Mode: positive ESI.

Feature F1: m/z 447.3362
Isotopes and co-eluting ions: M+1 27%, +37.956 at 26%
81.070;4 "C6H9+",83.086;4 "C6H11+",
85.101;4 "C6H13+",90.977;13,
95.086;5 "C7H11+",97.101;5 "C7H13+",
149.023;9,158.963;4,
183.091;12 "C12H11N2+",185.107;100 "C12H13N2+",
294.877;6,411.249;8,
447.336;91 "precursor"
Interpretation: C30H43N2O+; most likely C30H42N2O as [M+H]+. No structure assigned. Class: Benzene and substituted derivatives. Estimated probability 0.90. Observed at 230 s. CE 25.

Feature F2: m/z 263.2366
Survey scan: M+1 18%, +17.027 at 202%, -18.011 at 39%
80.948;22,81.070;17 "C6H9+",
90.977;22,95.086;22 "C7H11+",
107.085;7 "C8H11+",109.101;21 "C8H13+",
121.101;10 "C9H13+",123.116;12 "C9H15+",
133.100;11,135.116;12 "C10H15+",
147.116;8 "C11H15+",149.131;10,
161.132;10 "C12H17+",163.147;8,
175.147;8,194.936;13,
245.226;34 "C18H29+",263.236;100 "precursor"
Interpretation: Composition C18H31O+; not identified further. Class: Fatty Acyls. Estimated probability 1.00. Observed at 233 s. CE 25.

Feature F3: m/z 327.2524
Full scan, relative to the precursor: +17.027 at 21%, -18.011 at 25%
81.070;23 "C6H9+",83.086;16 "C6H11+",
89.060;17,90.977;13,
95.086;28 "C7H11+",97.102;20 "C7H13+",
98.984;13,109.101;25 "C8H13+",
123.117;18 "C9H15+",128.953;15,
129.988;18,133.086;15,
137.132;11 "C10H17+",217.194;20,
225.221;12 "C15H29O+",235.206;16 "C16H27O+",
271.227;30 "C16H31O3+",327.253;100 "precursor"
Interpretation: Composition C19H35O4+; not identified further. Estimated probability 0.98. Observed at 238 s. CE 25.

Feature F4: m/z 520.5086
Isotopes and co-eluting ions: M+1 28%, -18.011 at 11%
81.070;5 "C6H9+",83.086;6 "C6H11+",
89.060;10,90.977;13,
97.101;8 "C7H13+",109.101;5 "C8H13+",
121.101;6 "C9H13+",133.086;8,
135.117;7 "C10H15+",252.268;5 "C17H34N+",
264.268;69 "C18H34N+",267.956;10,
280.263;28 "C18H34NO+",282.279;7 "C18H36NO+",
316.871;7,384.853;5,
502.497;100 "C34H64NO+",520.509;86 "precursor"
Interpretation: Fragments are those of a ceramide. Mass fits Cer 18:1;O2/16:0, C34H67NO3, as [M+H-H2O]+. Observed at 237 s. CE 25.

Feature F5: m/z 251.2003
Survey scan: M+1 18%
81.070;9 "C6H9+",93.070;6 "C7H9+",
95.086;10 "C7H11+",97.065;6 "C6H9O+",
107.086;8 "C8H11+",109.101;7 "C8H13+",
113.096;7 "C7H13O+",119.085;7 "C9H11+",
121.101;12 "C9H13+",127.112;7 "C8H15O+",
131.085;6 "C10H11+",133.101;9 "C10H13+",
135.080;10 "C9H11O+",135.117;7 "C10H15+",
149.096;6 "C10H13O+",215.179;21 "C16H23+",
233.189;23 "C16H25O+",251.200;100 "precursor"
Interpretation: Composition C16H27O2+; not identified further. Estimated probability 1.00. Observed at 222 s. CE 25.

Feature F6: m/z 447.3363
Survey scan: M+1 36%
81.070;5 "C6H9+",95.086;6 "C7H11+",
109.101;4 "C8H13+",183.092;12 "C12H11N2+",
184.099;4,185.107;100 "C12H13N2+",
281.165;4 "C18H21N2O+",447.336;95 "precursor"
Interpretation: C30H43N2O+; most likely C30H42N2O as [M+H]+. No structure assigned. Class: Benzene and substituted derivatives. Estimated probability 0.94. Observed at 223 s. CE 25.

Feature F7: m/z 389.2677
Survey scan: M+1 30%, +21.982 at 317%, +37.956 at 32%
80.948;6,90.977;31,
111.117;14 "C8H15+",129.127;4 "C8H17O+",
149.023;100 "C8H5O3+",167.034;22 "C8H7O4+"
Interpretation: Composition C24H37O4+; not identified further. Class: Benzene and substituted derivatives. Estimated probability 0.99. Observed at 238 s. CE 25.
Possible structures for C24H36O4 [M+H]+ (probability): 0.06 2-O-(2-cyclohexylethyl) 1-O-octyl benzene-1,2-dicarboxylate, CCCCCCCCOC(=O)c1ccccc1C(=O)OCCC1CCCCC1; 0.06 2-O-(2-ethylcyclohexyl) 1-O-octyl benzene-1,2-dicarboxylate, CCCCCCCCOC(=O)c1ccccc1C(=O)OC1CCCCC1CC; 0.06 CCCCC(CC)COC(=O)c1ccccc1C(=O)OCCC1CCCCC1; 0.82 not listed

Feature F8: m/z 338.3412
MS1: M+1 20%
81.070;8 "C6H9+",83.086;17 "C6H11+",
95.086;14 "C7H11+",97.102;17 "C7H13+",
109.101;9 "C8H13+",111.080;5 "C7H11O+",
111.117;12 "C8H15+",114.091;7 "C6H12NO+",
121.101;8 "C9H13+",123.116;7 "C9H15+",
125.132;5 "C9H17+",128.107;7 "C7H14NO+",
135.117;10 "C10H15+",149.132;10 "C11H17+",
163.147;5,303.304;20,
321.315;25 "C22H41O+",338.341;100 "precursor"
Interpretation: C22H44NO+; most likely C22H43NO as [M+H]+. No structure assigned. Class: Fatty Acyls. Estimated probability 0.97. Observed at 230 s. CE 25.

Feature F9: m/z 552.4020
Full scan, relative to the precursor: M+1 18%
86.097;4 "C5H12N+",90.977;4,
104.107;77 "C5H14NO+",142.938;23,
184.073;100 "C5H15NO4P+",440.204;6,
496.266;9,534.392;15 "C28H57NO6P+",
552.405;48 "precursor"
Interpretation: Fragments are those of a lysophosphatidylcholine. Mass fits LPC 20:0, C28H58NO7P, as [M+H]+. Observed at 233 s. CE 25.

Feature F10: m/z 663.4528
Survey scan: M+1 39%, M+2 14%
439.203;19 "C26H32O4P+",495.265;100 "C30H40O4P+",
551.327;75 "C34H48O4P+",607.390;47 "C38H56O4P+",
663.453;14 "precursor"
Interpretation: Putatively Tris(2,4-di-tert-butylphenyl)phosphate (C42H63O4P, [M+H]+): P(=O)(Oc1ccc(C(C)(C)C)cc1C(C)(C)C)(Oc1ccc(C(C)(C)C)cc1C(C)(C)C)Oc1ccc(C(C)(C)C)cc1C(C)(C)C. (Organic acids and derivatives / Organic phosphoric acids and derivatives). Observed at 239 s. CE 25.

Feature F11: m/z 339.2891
80.948;9,81.070;13 "C6H9+",
82.945;6,83.086;14 "C6H11+",
90.977;6,95.086;16 "C7H11+",
97.101;13 "C7H13+",109.101;13 "C8H13+",
111.117;7 "C8H15+",121.101;10 "C9H13+",
123.117;7 "C9H15+",135.117;12 "C10H15+",
149.133;6 "C11H17+",279.231;6 "C18H31O2+",
298.310;6,304.308;10,
322.318;11,339.289;100 "precursor"
Interpretation: Composition C21H39O3+; not identified further. Class: Glycerolipids. Estimated probability 1.00. Observed at 231 s. CE 25.

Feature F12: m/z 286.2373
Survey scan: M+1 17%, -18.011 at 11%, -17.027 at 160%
80.948;6,90.977;6,
95.086;5 "C7H11+",121.101;5 "C9H13+",
141.127;15 "C9H17O+",155.143;11 "C10H19O+",
205.194;8 "C15H25+",215.180;8 "C16H23+",
223.205;13,226.180;5 "C13H24NO2+",
226.892;6,233.190;12 "C16H25O+",
240.911;6,244.902;7,
251.200;100 "C16H27O2+",269.211;81 "C16H29O3+"
Interpretation: C16H32NO3+; most likely C16H28O3 as [M+NH4]+. No structure assigned. Estimated probability 0.84. Observed at 228 s. CE 25.

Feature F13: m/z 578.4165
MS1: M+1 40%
81.070;4 "C6H9+",90.977;5,
95.086;4 "C7H11+",104.107;39 "C5H14NO+",
109.101;4 "C8H13+",184.073;100 "C5H15NO4P+",
560.403;10,578.415;26 "precursor"
Interpretation: Fragments are those of a lysophosphatidylcholine. Mass fits LPC 22:1, C30H60NO7P, as [M+H]+. Observed at 237 s. CE 25.

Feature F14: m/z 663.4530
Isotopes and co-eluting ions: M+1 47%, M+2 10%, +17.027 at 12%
439.202;18,495.265;100 "C30H40O4P+",
551.327;75 "C34H48O4P+",607.390;48 "C38H56O4P+",
663.453;13 "precursor"
Interpretation: [M+H]+ of Tris(2,4-di-tert-butylphenyl)phosphate (C42H63O4P); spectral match. CC(C)(C)c1ccc(OP(=O)(Oc2ccc(C(C)(C)C)cc2C(C)(C)C)Oc2ccc(C(C)(C)C)cc2C(C)(C)C)c(C(C)(C)C)c1. Belongs to Organic acids and derivatives / Organic phosphoric acids and derivatives. Observed at 226 s. CE 25.

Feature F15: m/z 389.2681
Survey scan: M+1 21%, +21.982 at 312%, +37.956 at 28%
80.948;4,90.977;23,
111.117;20 "C8H15+",149.023;100 "C8H5O3+",
167.034;20 "C8H7O4+"
Interpretation: Composition C24H37O4+; not identified further. Class: Benzene and substituted derivatives. Estimated probability 0.99. Observed at 230 s. CE 25.
Possible structures for C24H36O4 [M+H]+ (probability): 0.06 2-O-(2-cyclohexylethyl) 1-O-octyl benzene-1,2-dicarboxylate, CCCCCCCCOC(=O)c1ccccc1C(=O)OCCC1CCCCC1; 0.06 2-O-(2-ethylcyclohexyl) 1-O-octyl benzene-1,2-dicarboxylate, CCCCCCCCOC(=O)c1ccccc1C(=O)OC1CCCCC1CC; 0.06 CCCCC(CC)COC(=O)c1ccccc1C(=O)OCCC1CCCCC1; 0.82 not listed

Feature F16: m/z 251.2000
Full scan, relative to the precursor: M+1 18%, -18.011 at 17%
81.070;8 "C6H9+",93.070;7 "C7H9+",
95.086;10 "C7H11+",97.065;6 "C6H9O+",
107.086;8 "C8H11+",109.101;8 "C8H13+",
113.096;6 "C7H13O+",119.085;8 "C9H11+",
121.101;11 "C9H13+",127.112;7 "C8H15O+",
133.101;9 "C10H13+",135.080;11 "C9H11O+",
135.117;7 "C10H15+",147.117;6 "C11H15+",
149.096;6 "C10H13O+",215.179;21 "C16H23+",
233.189;26 "C16H25O+",251.200;100 "precursor"
Interpretation: Composition C16H27O2+; not identified further. Estimated probability 1.00. Observed at 235 s. CE 25.

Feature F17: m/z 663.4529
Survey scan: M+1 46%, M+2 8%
439.203;19 "C26H32O4P+",495.265;100 "C30H40O4P+",
551.327;74,607.390;49 "C38H56O4P+",
663.453;13 "precursor"
Interpretation: Level 2: Tris(2,4-di-tert-butylphenyl)phosphate | C42H63O4P | [M+H]+ | CC(C)(C)c1ccc(OP(=O)(Oc2ccc(C(C)(C)C)cc2C(C)(C)C)Oc2ccc(C(C)(C)C)cc2C(C)(C)C)c(C(C)(C)C)c1. (Organic acids and derivatives / Organic phosphoric acids and derivatives). Observed at 233 s. CE 25.

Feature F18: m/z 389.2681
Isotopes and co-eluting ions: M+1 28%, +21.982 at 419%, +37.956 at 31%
90.977;28,111.117;15 "C8H15+",
149.023;100 "C8H5O3+",167.034;23 "C8H7O4+"
Interpretation: Composition C24H37O4+; not identified further. Class: Benzene and substituted derivatives. Estimated probability 0.99. Observed at 222 s. CE 25.
Possible structures for C24H36O4 [M+H]+ (probability): 0.06 2-O-(2-cyclohexylethyl) 1-O-octyl benzene-1,2-dicarboxylate, CCCCCCCCOC(=O)c1ccccc1C(=O)OCCC1CCCCC1; 0.06 2-O-(2-ethylcyclohexyl) 1-O-octyl benzene-1,2-dicarboxylate, CCCCCCCCOC(=O)c1ccccc1C(=O)OC1CCCCC1CC; 0.06 CCCCC(CC)COC(=O)c1ccccc1C(=O)OCCC1CCCCC1; 0.82 not listed

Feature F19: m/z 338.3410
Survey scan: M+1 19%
80.948;4,81.070;6 "C6H9+",
83.086;14 "C6H11+",90.977;4,
95.086;8 "C7H11+",97.101;14 "C7H13+",
109.101;7 "C8H13+",111.117;7 "C8H15+",
114.091;7 "C6H12NO+",121.101;5 "C9H13+",
125.132;4 "C9H17+",128.107;5 "C7H14NO+",
135.117;7 "C10H15+",149.132;6 "C11H17+",
163.148;4 "C12H19+",303.304;21 "C22H39+",
321.315;22 "C22H41O+",338.341;100 "precursor"
Interpretation: C22H44NO+; most likely C22H43NO as [M+H]+. No structure assigned. Class: Fatty Acyls. Estimated probability 0.97. Observed at 236 s. CE 25.

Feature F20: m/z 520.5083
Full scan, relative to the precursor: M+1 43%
81.070;6 "C6H9+",83.086;9 "C6H11+",
89.060;10,90.977;12,
95.086;8 "C7H11+",97.102;6 "C7H13+",
133.086;11,213.995;6,
252.269;6 "C17H34N+",264.268;62 "C18H34N+",
267.956;9,280.263;35 "C18H34NO+",
282.279;9 "C18H36NO+",300.061;5,
316.870;8,479.270;11,
502.497;100 "C34H64NO+",520.509;96 "precursor"
Interpretation: [M+H-H2O]+ of Cer 18:1;O2/16:0, C34H67NO3 (rule-based lipid annotation). Double-bond positions are not determined. Observed at 229 s. CE 25.

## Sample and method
Species: Homo sapiens
Instrument: ABI Sciex 6600 TripleTOF
Strain: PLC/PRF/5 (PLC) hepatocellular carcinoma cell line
Genotype: wild type
Material: Cultured cells
Sample: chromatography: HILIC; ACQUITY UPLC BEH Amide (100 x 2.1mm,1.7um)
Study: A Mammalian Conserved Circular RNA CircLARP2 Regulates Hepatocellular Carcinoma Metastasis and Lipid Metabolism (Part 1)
